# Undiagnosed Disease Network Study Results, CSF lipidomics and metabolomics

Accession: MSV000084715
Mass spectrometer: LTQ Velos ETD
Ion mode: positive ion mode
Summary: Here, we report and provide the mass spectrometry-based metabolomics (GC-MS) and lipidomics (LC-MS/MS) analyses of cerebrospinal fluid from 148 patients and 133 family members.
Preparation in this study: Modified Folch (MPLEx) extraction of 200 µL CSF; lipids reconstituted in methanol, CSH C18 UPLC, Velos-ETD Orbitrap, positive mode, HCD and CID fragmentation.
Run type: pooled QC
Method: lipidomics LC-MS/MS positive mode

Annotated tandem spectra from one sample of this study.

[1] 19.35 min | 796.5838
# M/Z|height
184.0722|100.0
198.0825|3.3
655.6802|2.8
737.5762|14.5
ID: The ion is C45H83NO8P+. Likely class: Glycerophospholipids.

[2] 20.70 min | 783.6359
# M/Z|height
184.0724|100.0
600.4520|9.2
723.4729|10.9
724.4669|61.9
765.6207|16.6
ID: SM 40:3;O2, C45H87N2O6P, [M+H]+; sphingomyelin by its class-specific fragments.

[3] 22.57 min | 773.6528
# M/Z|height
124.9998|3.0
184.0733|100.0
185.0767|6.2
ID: Lipid SM 39:1;O2 (C44H89N2O6P, [M+H]+); chains and positions are not fixed.
